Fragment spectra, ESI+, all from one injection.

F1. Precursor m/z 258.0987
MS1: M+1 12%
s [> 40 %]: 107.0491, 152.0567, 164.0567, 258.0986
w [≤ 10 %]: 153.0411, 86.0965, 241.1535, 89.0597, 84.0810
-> Likely formula C12H11N5O2 ([M+H]+, ion C12H12N5O2+). Confidence 0.99. Elutes at 269 s. Energy setting: 30.
Assigned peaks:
107.0491 C7H7O+
152.0567 C5H6N5O+
153.0411 C5H5N4O2+
164.0567 C6H6N5O+
258.0986 C12H12N5O2+ precursor
Candidates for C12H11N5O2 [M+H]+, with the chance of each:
2-[(4-hydroxyphenyl)methylamino]-1,7-dihydropurin-6-one, O=c1[nH]c(NCc2ccc(O)cc2)nc2nc[nH]c12, p=48%
none of these, p=52%

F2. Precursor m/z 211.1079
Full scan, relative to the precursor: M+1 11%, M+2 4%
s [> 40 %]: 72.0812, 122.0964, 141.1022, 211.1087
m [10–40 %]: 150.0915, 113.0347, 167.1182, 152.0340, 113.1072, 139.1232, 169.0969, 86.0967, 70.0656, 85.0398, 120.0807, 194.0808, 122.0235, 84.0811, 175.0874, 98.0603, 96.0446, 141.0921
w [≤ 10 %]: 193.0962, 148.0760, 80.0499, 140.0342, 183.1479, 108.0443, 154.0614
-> Best ion formula, uncertain: C10H15N2O3+. Confidence 0.89. Elutes at 287 s. Energy setting: 30.
Assigned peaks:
70.0656 C4H8N+
72.0812 C4H10N+
80.0499 C5H6N+
84.0811 C5H10N+
85.0398 C3H5N2O+
86.0967 C5H12N+
96.0446 C5H6NO+
98.0603 C5H8NO+
108.0443 C6H6NO+
113.0347 C4H5N2O2+
113.1072 C6H13N2+
120.0807 C8H10N+
122.0235 C6H4NO2+
122.0964 C8H12N+
139.1232 C8H15N2+
140.0342 C6H6NO3+
141.1022 C7H13N2O+
148.0760 C9H10NO+
150.0915 C9H12NO+
152.0340 C7H6NO3+
167.1182 C9H15N2O+
169.0969 C8H13N2O2+
175.0874 C10H11N2O+
193.0962 C10H13N2O2+
194.0808 C10H12NO3+
211.1087 C10H15N2O3+ precursor

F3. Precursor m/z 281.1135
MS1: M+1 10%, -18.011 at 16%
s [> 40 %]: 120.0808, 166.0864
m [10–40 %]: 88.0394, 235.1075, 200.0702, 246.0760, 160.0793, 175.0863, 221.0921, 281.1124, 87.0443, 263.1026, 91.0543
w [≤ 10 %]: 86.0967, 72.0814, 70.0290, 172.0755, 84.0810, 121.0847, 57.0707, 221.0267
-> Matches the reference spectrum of Asp-Phe. Formula C13H16N2O5, ion [M+H]+, structure C(O)(=NC(Cc1ccccc1)C(=O)O)C(N)CC(=O)O. Elutes at 281 s. Energy setting: 30.
Assigned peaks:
70.0290 C3H4NO+
88.0394 C3H6NO2+
91.0543 C7H7+ benzyl/tropylium
120.0808 C8H10N+ phenylalanine immonium
166.0864 C9H12NO2+
172.0755 C11H10NO+
175.0863 C10H11N2O+
200.0702 C12H10NO2+
221.0921 C11H13N2O3+ from *C(N)C(O)=NC(Cc1ccccc1)C(=O)O
235.1075 C12H15N2O3+
246.0760 C13H12NO4+
263.1026 C13H15N2O4+
281.1124 C13H17N2O5+ precursor

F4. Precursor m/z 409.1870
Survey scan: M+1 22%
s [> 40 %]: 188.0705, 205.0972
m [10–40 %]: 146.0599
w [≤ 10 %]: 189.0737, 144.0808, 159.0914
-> Ion formula C22H25N4O4+; adduct and structure open. Confidence 0.99. Elutes at 274 s. Energy setting: 30.
Assigned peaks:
144.0808 C10H10N+
146.0599 C9H8NO+
159.0914 C10H11N2+
188.0705 C11H10NO2+
205.0972 C11H13N2O2+

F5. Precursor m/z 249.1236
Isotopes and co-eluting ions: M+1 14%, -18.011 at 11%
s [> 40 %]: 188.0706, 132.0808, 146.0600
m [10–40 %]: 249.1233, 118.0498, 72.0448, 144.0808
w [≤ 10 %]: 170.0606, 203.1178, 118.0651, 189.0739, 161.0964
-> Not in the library, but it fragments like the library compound (CC(NC(Cc1c[nH]c2ccccc12)C(=O)O)C(O)O) offset by -30.0106 = -CH2O. So [M+H]+ of C13H16N2O3. Elutes at 272 s. Energy setting: 30.
Assigned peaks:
72.0448 C3H6NO+
118.0498 C4H8NO3+
118.0651 C8H8N+
132.0808 C9H10N+
144.0808 C10H10N+
146.0600 C9H8NO+
170.0606 C11H8NO+
188.0706 C11H10NO2+
203.1178 C12H15N2O+
249.1233 C13H17N2O3+ precursor

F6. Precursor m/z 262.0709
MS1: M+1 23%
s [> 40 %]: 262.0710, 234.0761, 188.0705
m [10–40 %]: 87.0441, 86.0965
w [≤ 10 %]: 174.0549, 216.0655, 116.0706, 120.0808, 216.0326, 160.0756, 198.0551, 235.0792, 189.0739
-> Best ion formula, uncertain: C13H12NO5+. Confidence 0.50. Elutes at 277 s. Energy setting: 30.
Assigned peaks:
87.0441 C4H7O2+
160.0756 C10H10NO+
174.0549 C10H8NO2+
188.0705 C11H10NO2+
198.0551 C12H8NO2+
216.0655 C12H10NO3+
234.0761 C12H12NO4+
262.0710 C13H12NO5+ precursor

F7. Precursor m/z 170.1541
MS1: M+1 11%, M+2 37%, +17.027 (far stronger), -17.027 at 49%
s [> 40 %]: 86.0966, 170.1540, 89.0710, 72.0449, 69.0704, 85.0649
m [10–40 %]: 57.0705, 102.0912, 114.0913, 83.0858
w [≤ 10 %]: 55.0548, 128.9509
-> Ion formula C10H20NO+; adduct and structure open. Confidence 1.00. Elutes at 279 s. Energy setting: 30.
Assigned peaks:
55.0548 C4H7+
57.0705 C4H9+
69.0704 C5H9+
72.0449 C3H6NO+
83.0858 C6H11+
85.0649 C5H9O+
86.0966 C5H12N+
102.0912 C5H12NO+
114.0913 C6H12NO+
170.1540 C10H20NO+ precursor
Candidates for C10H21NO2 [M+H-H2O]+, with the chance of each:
N-(4-hydroxypentyl)pentanamide, CCCCC(=O)NCCCC(C)O, p=17%
N-(3-hydroxypentyl)pentanamide, CCCCC(=O)NCCC(O)CC, p=4%
none of these, p=79%

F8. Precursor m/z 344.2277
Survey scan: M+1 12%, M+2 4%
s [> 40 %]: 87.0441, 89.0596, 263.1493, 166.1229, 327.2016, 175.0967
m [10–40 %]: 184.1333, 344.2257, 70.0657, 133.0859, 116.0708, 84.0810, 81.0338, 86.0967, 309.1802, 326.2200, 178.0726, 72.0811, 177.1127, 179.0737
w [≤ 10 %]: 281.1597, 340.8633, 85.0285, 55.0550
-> Ion formula C14H34NO8+; adduct and structure open. Confidence 0.98. Elutes at 277 s. Energy setting: 30.
Assigned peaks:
55.0550 C4H7+
81.0338 C5H5O+
85.0285 C4H5O2+
87.0441 C4H7O2+
89.0596 C4H9O2+
133.0859 C6H13O3+
166.1229 C10H16NO+
175.0967 C8H15O4+
177.1127 C8H17O4+
184.1333 C10H18NO2+
263.1493 C12H23O6+
281.1597 C12H25O7+
327.2016 C14H31O8+
344.2257 C14H34NO8+ precursor

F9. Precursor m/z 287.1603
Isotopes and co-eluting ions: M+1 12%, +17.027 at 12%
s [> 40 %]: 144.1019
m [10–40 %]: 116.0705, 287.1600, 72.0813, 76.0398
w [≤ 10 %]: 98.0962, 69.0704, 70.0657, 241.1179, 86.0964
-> Level 3: related to the [M+H]+ ion of Leucylproline, CC(C)CC(N)C(=O)N1CCCC1C(=O)O, with +C2H2O2 (+58.0055 Da). So [M+H]+ of C13H22N2O5. The scaffold is a hypothesis. Elutes at 268 s. Energy setting: 30.
Assigned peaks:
69.0704 C5H9+
70.0657 C4H8N+
72.0813 C4H10N+
86.0964 C5H12N+
116.0705 C5H10NO2+
144.1019 C7H14NO2+
287.1600 C13H23N2O5+ precursor

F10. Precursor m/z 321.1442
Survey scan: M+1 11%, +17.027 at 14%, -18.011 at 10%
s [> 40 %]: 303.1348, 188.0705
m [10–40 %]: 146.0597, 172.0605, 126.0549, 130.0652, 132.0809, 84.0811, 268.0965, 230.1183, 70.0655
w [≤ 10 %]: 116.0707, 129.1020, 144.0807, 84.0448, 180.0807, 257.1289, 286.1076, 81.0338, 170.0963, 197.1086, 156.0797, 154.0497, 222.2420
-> Likely formula C16H20N2O5 ([M+H]+, ion C16H21N2O5+). Likely class: Carboxylic acids and derivatives. Confidence 0.94. Elutes at 275 s. Energy setting: 30.
Assigned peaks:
70.0655 C4H8N+
81.0338 C5H5O+
84.0448 C4H6NO+
84.0811 C5H10N+
116.0707 C5H10NO2+
126.0549 C6H8NO2+
129.1020 C6H13N2O+
130.0652 C9H8N+
132.0809 C9H10N+
144.0807 C10H10N+
146.0597 C9H8NO+
154.0497 C7H8NO3+
170.0963 C12H12N+
172.0605 C7H10NO4+
180.0807 C13H10N+
188.0705 C11H10NO2+
230.1183 C14H16NO2+
257.1289 C15H17N2O2+
268.0965 C16H14NO3+
286.1076 C16H16NO4+
303.1348 C16H19N2O4+

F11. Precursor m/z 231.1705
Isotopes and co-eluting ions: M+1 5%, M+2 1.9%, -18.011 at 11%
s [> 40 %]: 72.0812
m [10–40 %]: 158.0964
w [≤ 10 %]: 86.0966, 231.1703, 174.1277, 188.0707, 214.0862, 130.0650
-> Likely formula C11H22N2O3 ([M+H]+, ion C11H23N2O3+). Confidence 0.98. Elutes at 286 s. Energy setting: 30.
Assigned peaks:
72.0812 C4H10N+
86.0966 C5H12N+
231.1703 C11H23N2O3+ precursor
Candidates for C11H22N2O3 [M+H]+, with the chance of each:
Valylleucine, CC(C)CC(NC(=O)C(N)C(C)C)C(=O)O, p=18%
ValylIsoleucine, CCC(C)C(NC(=O)C(N)C(C)C)C(=O)O, p=6%
none of these, p=76%

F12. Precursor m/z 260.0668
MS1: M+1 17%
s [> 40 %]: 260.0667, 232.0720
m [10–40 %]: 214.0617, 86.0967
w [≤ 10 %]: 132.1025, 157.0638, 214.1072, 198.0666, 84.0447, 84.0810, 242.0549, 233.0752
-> Ion C12H10N3O4+; neutral C12H9N3O4, RDBE 10; structure open. Elutes at 279 s. Energy setting: 30.
Assigned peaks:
84.0447 C4H6NO+
198.0666 C11H8N3O+
214.0617 C11H8N3O2+
232.0720 C11H10N3O3+
260.0667 C12H10N3O4+ precursor

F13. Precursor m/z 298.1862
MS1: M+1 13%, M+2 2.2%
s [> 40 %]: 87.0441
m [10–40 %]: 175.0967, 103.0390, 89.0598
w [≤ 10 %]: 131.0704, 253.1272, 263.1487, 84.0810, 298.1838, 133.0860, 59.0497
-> Ion formula C12H28NO7+; adduct and structure open. Confidence 1.00. Elutes at 278 s. Energy setting: 30.
Assigned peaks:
59.0497 C3H7O+
87.0441 C4H7O2+
89.0598 C4H9O2+
103.0390 C4H7O3+
131.0704 C6H11O3+
133.0860 C6H13O3+
253.1272 C10H21O7+
263.1487 C12H23O6+
298.1838 C12H28NO7+ precursor

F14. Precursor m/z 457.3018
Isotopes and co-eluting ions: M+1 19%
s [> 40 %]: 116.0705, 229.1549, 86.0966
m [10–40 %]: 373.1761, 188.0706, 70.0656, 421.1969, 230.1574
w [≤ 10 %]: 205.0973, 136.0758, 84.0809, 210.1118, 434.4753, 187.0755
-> Ion formula C22H41N4O6+; adduct and structure open. Confidence 0.98. Elutes at 274 s. Energy setting: 30.
Assigned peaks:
70.0656 C4H8N+
84.0809 C5H10N+
86.0966 C5H12N+
116.0705 C5H10NO2+
136.0758 C8H10NO+
187.0755 C12H11O2+
188.0706 C11H10NO2+
205.0973 C11H13N2O2+
210.1118 C11H16NO3+
229.1549 C11H21N2O3+

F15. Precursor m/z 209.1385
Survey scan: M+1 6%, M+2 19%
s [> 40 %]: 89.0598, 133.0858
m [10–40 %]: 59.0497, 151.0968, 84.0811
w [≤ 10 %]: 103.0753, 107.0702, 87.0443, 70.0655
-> Ion C9H21O5+; neutral C9H20O5, RDBE 0; structure open. Elutes at 269 s. Energy setting: 30.
Assigned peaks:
59.0497 C3H7O+
87.0443 C4H7O2+
89.0598 C4H9O2+
103.0753 C5H11O2+
107.0702 C4H11O3+
133.0858 C6H13O3+
151.0968 C6H15O4+

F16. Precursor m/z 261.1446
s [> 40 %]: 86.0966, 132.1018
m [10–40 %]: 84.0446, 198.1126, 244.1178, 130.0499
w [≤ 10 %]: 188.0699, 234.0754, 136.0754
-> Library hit: gamma-Glutamylleucine; C11H20N2O5; [M+H]+; CC(C)CC(NC(=O)CCC(N)C(=O)O)C(=O)O. Isomers are not excluded. Elutes at 268 s. Energy setting: 30.
Assigned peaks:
84.0446 C4H6NO+
86.0966 C5H12N+
130.0499 C5H8NO3+
132.1018 C6H14NO2+
198.1126 C10H16NO3+
244.1178 C11H18NO5+

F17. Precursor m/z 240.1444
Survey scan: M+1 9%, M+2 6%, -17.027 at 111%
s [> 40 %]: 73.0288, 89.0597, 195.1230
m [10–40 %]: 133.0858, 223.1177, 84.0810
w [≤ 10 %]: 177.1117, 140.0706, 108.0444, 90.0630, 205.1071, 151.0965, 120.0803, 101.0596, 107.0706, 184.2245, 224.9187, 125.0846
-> Ion formula C9H22NO6+; adduct and structure open. Confidence 1.00. Elutes at 283 s. Energy setting: 30.
Assigned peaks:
73.0288 C3H5O2+
89.0597 C4H9O2+
101.0596 C5H9O2+
107.0706 C4H11O3+
133.0858 C6H13O3+
151.0965 C6H15O4+
177.1117 C8H17O4+
195.1230 C8H19O5+
205.1071 C9H17O5+
223.1177 C9H19O6+

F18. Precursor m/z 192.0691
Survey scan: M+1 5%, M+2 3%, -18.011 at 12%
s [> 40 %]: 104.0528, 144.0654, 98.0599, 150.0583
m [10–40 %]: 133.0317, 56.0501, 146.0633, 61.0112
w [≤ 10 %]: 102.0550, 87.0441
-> C7H13NO3S, seen as [M+H]+. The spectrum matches N-acetyl-dl-methionine, CSCCC(NC(C)=O)C(=O)O (MSI level 2). Could also be CCCC(=O)NC(CS)C(=O)O. Elutes at 285 s. Energy setting: 30.
Assigned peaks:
56.0501 C3H6N+
61.0112 C2H5S+
98.0599 C5H8NO+
102.0550 C4H8NO2+
104.0528 C4H10NS+
133.0317 C5H9O2S+
144.0654 C6H10NO3+
146.0633 C6H12NOS+
150.0583 C5H12NO2S+

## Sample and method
Mass spectrometer: Thermo Scientific Q Exactive Plus
Accession: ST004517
